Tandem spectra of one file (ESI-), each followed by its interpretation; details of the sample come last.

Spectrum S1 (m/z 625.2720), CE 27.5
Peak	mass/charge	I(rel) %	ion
1	59.0139	21	C2H3O2-
2	71.0138	16	C3H3O2-
3	83.0504	7	C5H7O-
4	89.0245	18	C3H5O3-
5	101.0245	12	C4H5O3-
6	113.0246	6	C5H5O3-
7	119.0351	7	C4H7O4-
8	125.0245	5	C6H5O3-
9	179.0565	6	C6H11O6-
10	209.1184	100	C12H17O3-
11	210.1220	6
12	227.1290	19	C12H19O4-
13	397.1354	28	C15H25O12-
14	415.1460	19	C15H27O13-
Annotation: The ion is C27H45O16-.

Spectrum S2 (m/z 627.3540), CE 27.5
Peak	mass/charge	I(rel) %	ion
1	113.0974	10	C7H13O-
2	125.0609	9	C7H9O2-
3	165.0925	9	C10H13O2-
4	166.0272	14	C8H6O4-•
5	181.0872	71	C10H13O3-
6	208.0741	24	C11H12O4-•
7	209.0820	54	C11H13O4-
8	222.0897	14	C12H14O4-•
9	223.0976	37	C12H15O4-
10	277.1445	16	C16H21O4-
11	377.1968	90	C21H29O6-
12	391.2127	100	C22H31O6-
13	392.2152	10
14	445.2594	31	C26H37O6-
Annotation: Likely formula C36H52O9 ([M-H]-, ion C36H51O9-).

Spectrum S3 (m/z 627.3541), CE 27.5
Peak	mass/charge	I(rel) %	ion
1	113.0975	11	C7H13O-
2	125.0608	4	C7H9O2-
3	138.0324	7
4	165.0198	5	C8H5O4-
5	166.0273	40	C8H6O4-•
6	179.1079	6	C11H15O2-
7	181.0872	50	C10H13O3-
8	222.0900	30	C12H14O4-•
9	223.0969	6	C12H15O4-
10	261.1134	12	C15H17O4-
11	377.1979	10	C21H29O6-
12	391.2130	100	C22H31O6-
13	392.2162	13
14	445.2603	19	C26H37O6-
Annotation: Likely formula C36H52O9 ([M-H]-, ion C36H51O9-).

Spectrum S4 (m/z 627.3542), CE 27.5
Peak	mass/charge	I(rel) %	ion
1	125.0609	5	C7H9O2-
2	181.0873	11	C10H13O3-
3	182.0222	4
4	183.0663	10	C9H11O4-
5	207.1391	3
6	209.0820	6	C11H13O4-
7	222.0899	2
8	223.0978	6	C12H15O4-
9	238.0847	11	C12H14O5-•
10	277.1448	3
11	377.1975	9	C21H29O6-
12	391.2129	100	C22H31O6-
13	392.2159	11
14	445.2610	7	C26H37O6-
Annotation: Likely formula C36H52O9 ([M-H]-, ion C36H51O9-).

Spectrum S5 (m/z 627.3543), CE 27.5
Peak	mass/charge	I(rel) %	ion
1	113.0975	14	C7H13O-
2	125.0609	10	C7H9O2-
3	166.0274	26	C8H6O4-•
4	181.0872	100	C10H13O3-
5	208.0744	8
6	209.0822	22	C11H13O4-
7	222.0897	27	C12H14O4-•
8	223.0977	36	C12H15O4-
9	261.1131	16	C15H17O4-
10	277.1447	9	C16H21O4-
11	377.1976	24	C21H29O6-
12	391.2129	85	C22H31O6-
13	392.2147	10
14	445.2599	28	C26H37O6-
Annotation: Likely formula C36H52O9 ([M-H]-, ion C36H51O9-).

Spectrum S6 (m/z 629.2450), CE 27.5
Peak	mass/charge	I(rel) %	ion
1	59.0138	11	C2H3O2-
2	125.0246	18	C6H5O3-
3	137.0246	38	C7H5O3-
4	138.0324	39	C7H6O3-•
5	152.0481	9
6	153.0559	36	C8H9O3-
7	169.0143	24	C7H5O5-
8	212.0691	22	C10H12O5-•
9	213.0770	46	C10H13O5-
10	271.0246	10
11	300.0275	21	C15H8O7-•
12	315.0515	8	C16H11O7-
13	407.1712	100	C21H27O8-
14	408.1748	10
Annotation: Ion formula probably C29H41O15-.

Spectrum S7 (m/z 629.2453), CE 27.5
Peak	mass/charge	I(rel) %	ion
1	59.0138	5	C2H3O2-
2	71.0138	5	C3H3O2-
3	107.0139	5
4	123.0089	17
5	125.0246	25	C6H5O3-
6	139.0039	6
7	140.0118	4	C6H4O4-•
8	151.0038	12
9	168.0066	4	C7H4O5-•
10	169.0144	34	C7H5O5-
11	211.0249	5	C9H7O6-
12	271.0459	9	C11H11O8-
13	373.0778	6	C15H17O11-
14	629.2451	100	C29H41O15- (precursor)
Annotation: The ion is C29H41O15-.

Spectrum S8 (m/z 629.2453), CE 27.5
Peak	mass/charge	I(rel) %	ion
1	59.0138	100	C2H3O2-
2	149.0246	33	C8H5O3-
3	150.0325	32	C8H6O3-•
4	164.0480	12	C9H8O3-•
5	165.0558	48	C9H9O3-
6	181.0508	4
7	195.0664	45	C10H11O4-
8	196.0726	4
9	211.0973	5	C11H15O4-
10	344.1265	9
11	359.1503	74	C20H23O6-
12	360.1511	5
13	407.1714	47	C21H27O8-
14	408.1743	4
Annotation: Likely formula C27H38O13 ([M+CH3COO]-, ion C29H41O15-).
Possible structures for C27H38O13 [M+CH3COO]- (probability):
  COc1cc(C(O)C(CO)Oc2c(OC)cc(CCCO)cc2OC)ccc1OC1OC(CO)C(O)C(O)C1O, p=0.49
  other, p=0.51

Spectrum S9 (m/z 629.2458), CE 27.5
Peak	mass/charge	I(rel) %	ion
1	61.9884	4
2	71.0138	4	C3H3O2-
3	93.0347	7	C6H5O-
4	107.0139	5
5	123.0089	15
6	125.0246	21	C6H5O3-
7	137.0246	15	C7H5O3-
8	139.0040	4
9	151.0039	11
10	169.0143	30	C7H5O5-
11	211.0249	4	C9H7O6-
12	271.0463	7	C11H11O8-
13	373.0782	5	C15H17O11-
14	629.2452	100	C29H41O15- (precursor)
Annotation: The ion is C29H41O15-.

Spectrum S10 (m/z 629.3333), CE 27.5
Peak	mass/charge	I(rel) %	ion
1	87.0452	14	C4H7O2-
2	111.0453	54	C6H7O2-
3	113.0974	16	C7H13O-
4	169.0508	19	C8H9O4-
5	179.0714	17	C10H11O3-
6	181.0873	87	C10H13O3-
7	195.0663	11	C10H11O4-
8	207.0665	29	C11H11O4-
9	208.0740	10	C11H12O4-•
10	221.0822	15	C12H13O4-
11	277.1078	9	C15H17O5-
12	393.1923	100	C21H29O7-
13	394.1959	8
14	447.2393	17	C25H35O7-
Annotation: Likely formula C35H50O10 ([M-H]-, ion C35H49O10-).

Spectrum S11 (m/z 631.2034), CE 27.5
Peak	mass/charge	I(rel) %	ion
1	108.0218	8
2	109.0296	22	C6H5O2-
3	123.0453	19	C7H7O2-
4	125.0244	8	C6H5O3-
5	137.0246	8	C7H5O3-
6	163.0402	11	C9H7O3-
7	203.0714	9	C12H11O3-
8	205.0507	14	C11H9O4-
9	245.0823	10	C14H13O4-
10	289.0720	47	C15H13O6-
11	327.0871	9	C18H15O6-
12	451.1400	100	C25H23O8-
13	452.1436	10
14	631.2031	16	C31H35O14- (precursor)
Annotation: Likely formula C31H36O14 ([M-H]-, ion C31H35O14-).

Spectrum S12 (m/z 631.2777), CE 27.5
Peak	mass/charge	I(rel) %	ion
1	120.0820	27	C8H10N-
2	122.0614	100	C7H8NO-
3	251.1191	63	C16H15N2O-
4	277.0984	28	C17H13N2O2-
5	291.1142	29	C18H15N2O2-
6	292.1214	36	C18H16N2O2-•
7	293.1292	31	C18H17N2O2-
8	300.0276	21
9	372.1717	22	C23H22N3O2-
10	418.1774	25	C24H24N3O4-
11	476.1832	26	C26H26N3O6-
12	508.2094	53	C27H30N3O7-
13	599.2510	57	C33H35N4O7- loss of CH4O
14	631.2815	87	C34H39N4O8- (precursor)
Annotation: The ion is C34H39N4O8-. Class: Tetrapyrroles and derivatives.

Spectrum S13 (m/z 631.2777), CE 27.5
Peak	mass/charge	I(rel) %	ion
1	120.0820	43	C8H10N-
2	122.0613	89	C7H8NO-
3	251.1191	40	C16H15N2O-
4	277.0981	38	C17H13N2O2-
5	291.1140	37	C18H15N2O2-
6	292.1219	54	C18H16N2O2-•
7	293.1300	33	C18H17N2O2-
8	432.1943	19	C25H26N3O4-
9	476.1840	39	C26H26N3O6-
10	477.1877	20
11	508.2091	98	C27H30N3O7-
12	555.2630	26	C32H35N4O5- loss of C2H4O3
13	599.2517	100	C33H35N4O7- loss of CH4O
14	631.2773	71	C34H39N4O8- (precursor)
Annotation: Likely formula C34H40N4O8 ([M-H]-, ion C34H39N4O8-).
Possible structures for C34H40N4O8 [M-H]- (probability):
  C=CC1=C(C)C(Cc2[nH]c(C3c4[nH]c(CC5NC(=O)C(C)=C5CCO)c(C)c4C(=O)C3C(=O)OC)c(CCC(=O)O)c2C)NC1=O, p=0.08
  C=CC1=C(C)C(C(O)c2[nH]c(C3c4[nH]c(CC5NC(=O)C(C)=C5CC)c(C)c4C(=O)C3C(=O)OC)c(CCC(=O)O)c2C)NC1=O (in silico), p=0.03
  other, p=0.89

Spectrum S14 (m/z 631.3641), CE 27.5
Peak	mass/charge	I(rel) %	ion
1	133.0297	27	C8H5O2-
2	135.0454	5	C8H7O2-
3	161.0247	83	C9H5O3-
4	162.0285	3
5	179.0349	2
6	631.3641	100	C39H51O7- (precursor)
Annotation: The ion is C39H51O7-. Class: Prenol lipids.

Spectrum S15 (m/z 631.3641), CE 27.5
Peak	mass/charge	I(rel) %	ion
1	133.0297	12	C8H5O2-
2	134.0381	3
3	135.0453	3	C8H7O2-
4	137.0248	2	C7H5O3-
5	161.0246	38	C9H5O3-
6	162.0278	1
7	179.0352	2	C9H7O4-
8	587.3750	1
9	631.3642	100	C39H51O7- (precursor)
Annotation: The ion is C39H51O7-.

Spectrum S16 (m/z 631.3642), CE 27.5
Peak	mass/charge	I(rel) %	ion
1	132.0217	1
2	133.0297	15	C8H5O2-
3	134.0378	3
4	135.0457	3	C8H7O2-
5	137.0243	2	C7H5O3-
6	161.0246	35	C9H5O3-
7	162.0286	1
8	179.0352	1
9	631.3642	100	C39H51O7- (precursor)
Annotation: The ion is C39H51O7-.

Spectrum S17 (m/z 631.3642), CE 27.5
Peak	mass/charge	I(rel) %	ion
1	117.0348	24	C8H5O-
2	119.0503	8	C8H7O-
3	145.0296	100	C9H5O2-
4	146.0329	3
5	161.0248	2
6	163.0402	9	C9H7O3-
7	587.3745	56	C38H51O5- loss of CO2
8	588.3773	7
9	631.3648	29	C39H51O7- (precursor)
Annotation: The ion is C39H51O7-.

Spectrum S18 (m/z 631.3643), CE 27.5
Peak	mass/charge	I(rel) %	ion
1	133.0297	29	C8H5O2-
2	135.0453	8	C8H7O2-
3	161.0246	100	C9H5O3-
4	162.0281	4
5	179.0351	3
6	395.3303	2
7	587.3745	32	C38H51O5- loss of CO2
8	588.3779	6
9	631.3640	78	C39H51O7- (precursor)
Annotation: The ion is C39H51O7-. Class: Prenol lipids.

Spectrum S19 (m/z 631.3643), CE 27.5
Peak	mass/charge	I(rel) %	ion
1	117.0347	26	C8H5O-
2	119.0503	4
3	145.0296	100	C9H5O2-
4	146.0331	3
5	163.0405	3
6	631.3640	68	C39H51O7- (precursor)
Annotation: The ion is C39H51O7-.

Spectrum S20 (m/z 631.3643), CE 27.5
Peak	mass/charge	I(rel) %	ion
1	117.0347	28	C8H5O-
2	119.0505	4	C8H7O-
3	145.0296	100	C9H5O2-
4	146.0330	4
5	161.0249	3
6	163.0403	4
7	631.3643	80	C39H51O7- (precursor)
Annotation: The ion is C39H51O7-.

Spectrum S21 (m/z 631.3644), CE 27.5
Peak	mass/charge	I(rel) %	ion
1	133.0297	15	C8H5O2-
2	134.0379	3
3	135.0455	8	C8H7O2-
4	137.0241	3
5	161.0246	42	C9H5O3-
6	179.0349	3
7	585.3582	11	C38H49O5- loss of CH2O2
8	586.3633	2
9	587.3745	87	C38H51O5- loss of CO2
10	588.3782	15
11	631.3643	100	C39H51O7- (precursor)
Annotation: The ion is C39H51O7-. Class: Prenol lipids.

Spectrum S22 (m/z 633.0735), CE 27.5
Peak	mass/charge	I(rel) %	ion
1	123.0089	5
2	125.0246	13	C6H5O3-
3	169.0145	10	C7H5O5-
4	201.0192	5
5	203.0352	11	C11H7O4-
6	229.0141	10
7	231.0299	15	C12H7O5-
8	249.0405	32	C12H9O6-
9	257.0094	9
10	258.0164	4
11	275.0199	44	C13H7O7-
12	300.9991	100
13	302.0025	5
14	633.0735	69	C27H21O18- (precursor)
Annotation: Likely formula C27H22O18 ([M-H]-, ion C27H21O18-). Class: Tannins.

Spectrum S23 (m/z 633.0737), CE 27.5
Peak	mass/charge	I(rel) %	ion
1	125.0247	3
2	169.0147	3
3	185.0245	3
4	203.0350	3
5	229.0141	7
6	231.0301	3
7	249.0402	3
8	257.0093	5
9	275.0199	11	C13H7O7-
10	283.9958	3
11	299.9912	3
12	300.9992	100
13	302.0024	6
14	633.0735	35	C27H21O18- (precursor)
Annotation: Likely formula C27H22O18 ([M-H]-, ion C27H21O18-).

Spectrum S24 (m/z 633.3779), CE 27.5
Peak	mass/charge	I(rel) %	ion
1	117.0347	30	C8H5O-
2	119.0504	10	C8H7O-
3	121.0296	2
4	133.0296	2
5	145.0297	100	C9H5O2-
6	146.0329	4
7	161.0248	4
8	163.0406	5	C9H7O3-
9	469.3331	2
10	633.3796	99	C39H53O7- (precursor)
Annotation: Likely formula C39H54O7 ([M-H]-, ion C39H53O7-).
Possible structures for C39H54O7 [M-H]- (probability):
  3-O-trans-p-coumaroyltormentic acid, CC1CCC2(C(=O)O)CCC3(C)C(=CCC4C5(C)CC(O)C(OC(=O)C=Cc6ccc(O)cc6)C(C)(C)C5CCC43C)C2C1(C)O, p=0.18
  3-O-Coumaroylarjunolic acid, CC1(C)CCC2(C(=O)O)CCC3(C)C(=CCC4C5(C)CC(O)C(OC(=O)C=Cc6ccc(O)cc6)C(C)(CO)C5CCC43C)C2C1, p=0.04
  CC12C=C3CC(=O)C4C(C)(COC(=O)C=Cc5ccc(O)cc5)C(O)CCC4(C)C3CCC1C1(C)CCC(O)C(C)(CO)C1CC2, p=0.03
  other, p=0.75

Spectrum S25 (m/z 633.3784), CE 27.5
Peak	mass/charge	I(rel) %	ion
1	117.0348	26	C8H5O-
2	119.0504	16	C8H7O-
3	121.0293	2
4	133.0298	7	C8H5O2-
5	135.0454	2
6	145.0297	85	C9H5O2-
7	146.0333	4
8	161.0246	18	C9H5O3-
9	163.0402	22	C9H7O3-
10	181.0871	3
11	209.0809	2
12	397.2144	2
13	571.3796	3
14	633.3800	100	C39H53O7- (precursor)
Annotation: Likely formula C39H54O7 ([M-H]-, ion C39H53O7-).
Possible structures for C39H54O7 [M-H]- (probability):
  3-O-trans-p-coumaroyltormentic acid, CC1CCC2(C(=O)O)CCC3(C)C(=CCC4C5(C)CC(O)C(OC(=O)C=Cc6ccc(O)cc6)C(C)(C)C5CCC43C)C2C1(C)O, p=0.18
  3-O-Coumaroylarjunolic acid, CC1(C)CCC2(C(=O)O)CCC3(C)C(=CCC4C5(C)CC(O)C(OC(=O)C=Cc6ccc(O)cc6)C(C)(CO)C5CCC43C)C2C1, p=0.04
  CC12C=C3CC(=O)C4C(C)(COC(=O)C=Cc5ccc(O)cc5)C(O)CCC4(C)C3CCC1C1(C)CCC(O)C(C)(CO)C1CC2, p=0.03
  other, p=0.75

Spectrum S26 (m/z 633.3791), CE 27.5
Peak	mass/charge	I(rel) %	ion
1	133.0297	17	C8H5O2-
2	134.0377	2
3	135.0454	6	C8H7O2-
4	161.0246	57	C9H5O3-
5	162.0279	3
6	179.0352	3	C9H7O4-
7	571.3785	1
8	589.3905	22	C38H53O5- loss of CO2
9	590.3909	3
10	633.3795	100	C39H53O7- (precursor)
Annotation: Likely formula C39H54O7 ([M-H]-, ion C39H53O7-). Class: Prenol lipids.

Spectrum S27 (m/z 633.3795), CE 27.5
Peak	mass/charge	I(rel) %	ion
1	133.0297	26	C8H5O2-
2	134.0371	2
3	135.0455	8	C8H7O2-
4	137.0244	2
5	161.0246	69	C9H5O3-
6	162.0277	3
7	633.3797	100	C39H53O7- (precursor)
Annotation: Likely formula C39H54O7 ([M-H]-, ion C39H53O7-). Class: Prenol lipids.

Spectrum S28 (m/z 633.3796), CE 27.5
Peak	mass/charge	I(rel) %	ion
1	132.0215	1
2	133.0297	16	C8H5O2-
3	134.0377	4	C8H6O2-•
4	135.0455	5	C8H7O2-
5	137.0244	2	C7H5O3-
6	145.0298	1
7	161.0246	30	C9H5O3-
8	162.0278	1
9	179.0351	1	C9H7O4-
10	453.3384	1
11	571.3800	1
12	589.3899	2	C38H53O5- loss of CO2
13	633.3799	100	C39H53O7- (precursor)
Annotation: Likely formula C39H54O7 ([M-H]-, ion C39H53O7-). Class: Prenol lipids.

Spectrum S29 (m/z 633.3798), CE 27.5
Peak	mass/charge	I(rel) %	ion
1	133.0297	33	C8H5O2-
2	134.0385	4
3	135.0453	11	C8H7O2-
4	137.0246	2
5	161.0245	88	C9H5O3-
6	162.0277	4
7	179.0348	3
8	633.3797	100	C39H53O7- (precursor)
Annotation: Likely formula C39H54O7 ([M-H]-, ion C39H53O7-).

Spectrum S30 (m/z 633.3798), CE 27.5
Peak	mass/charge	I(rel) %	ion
1	133.0297	17	C8H5O2-
2	134.0379	4	C8H6O2-•
3	135.0455	9	C8H7O2-
4	137.0247	2	C7H5O3-
5	161.0246	40	C9H5O3-
6	162.0279	1
7	179.0349	4	C9H7O4-
8	569.3664	1
9	571.3796	15	C38H51O4- loss of CH2O3
10	572.3832	2
11	585.3205	2
12	615.3692	7	C39H51O6- loss of H2O
13	616.3732	1
14	633.3799	100	C39H53O7- (precursor)
Annotation: Likely formula C39H54O7 ([M-H]-, ion C39H53O7-).

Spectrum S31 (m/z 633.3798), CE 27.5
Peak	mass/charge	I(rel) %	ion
1	69.0762	1
2	133.0297	20	C8H5O2-
3	134.0385	2
4	135.0455	5	C8H7O2-
5	137.0246	1
6	161.0246	57	C9H5O3-
7	162.0279	2
8	179.0346	1
9	589.3904	1
10	633.3796	100	C39H53O7- (precursor)
Annotation: Likely formula C39H54O7 ([M-H]-, ion C39H53O7-).

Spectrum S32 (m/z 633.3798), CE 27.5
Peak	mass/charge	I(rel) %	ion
1	117.0347	24	C8H5O-
2	119.0503	3
3	145.0296	100	C9H5O2-
4	146.0328	3
5	161.0246	3
6	163.0399	3
7	633.3800	79	C39H53O7- (precursor)
Annotation: Likely formula C39H54O7 ([M-H]-, ion C39H53O7-).
Possible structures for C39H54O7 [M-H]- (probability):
  3-O-trans-p-coumaroyltormentic acid, CC1CCC2(C(=O)O)CCC3(C)C(=CCC4C5(C)CC(O)C(OC(=O)C=Cc6ccc(O)cc6)C(C)(C)C5CCC43C)C2C1(C)O, p=0.18
  3-O-Coumaroylarjunolic acid, CC1(C)CCC2(C(=O)O)CCC3(C)C(=CCC4C5(C)CC(O)C(OC(=O)C=Cc6ccc(O)cc6)C(C)(CO)C5CCC43C)C2C1, p=0.04
  CC12C=C3CC(=O)C4C(C)(COC(=O)C=Cc5ccc(O)cc5)C(O)CCC4(C)C3CCC1C1(C)CCC(O)C(C)(CO)C1CC2, p=0.03
  other, p=0.75

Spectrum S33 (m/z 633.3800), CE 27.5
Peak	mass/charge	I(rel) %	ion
1	61.9884	5
2	116.9282	3
3	117.0346	26	C8H5O-
4	119.0505	20	C8H7O-
5	133.0296	10	C8H5O2-
6	134.0377	3
7	135.0452	5	C8H7O2-
8	145.0296	80	C9H5O2-
9	161.0245	26	C9H5O3-
10	163.0401	25	C9H7O3-
11	571.3754	5
12	589.3604	5
13	605.3496	4	C37H49O7- loss of C2H4
14	633.3810	100	C39H53O7- (precursor)
Annotation: Likely formula C39H54O7 ([M-H]-, ion C39H53O7-).
Possible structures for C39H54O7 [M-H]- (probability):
  3-O-trans-p-coumaroyltormentic acid, CC1CCC2(C(=O)O)CCC3(C)C(=CCC4C5(C)CC(O)C(OC(=O)C=Cc6ccc(O)cc6)C(C)(C)C5CCC43C)C2C1(C)O, p=0.18
  3-O-Coumaroylarjunolic acid, CC1(C)CCC2(C(=O)O)CCC3(C)C(=CCC4C5(C)CC(O)C(OC(=O)C=Cc6ccc(O)cc6)C(C)(CO)C5CCC43C)C2C1, p=0.04
  CC12C=C3CC(=O)C4C(C)(COC(=O)C=Cc5ccc(O)cc5)C(O)CCC4(C)C3CCC1C1(C)CCC(O)C(C)(CO)C1CC2, p=0.03
  other, p=0.75

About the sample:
Source given for the study: Callistemon rigidus
MS platform: Q Exactive
Study: Reference metabolome of Callistemon rigidus, several tissues, redundant spectra removed
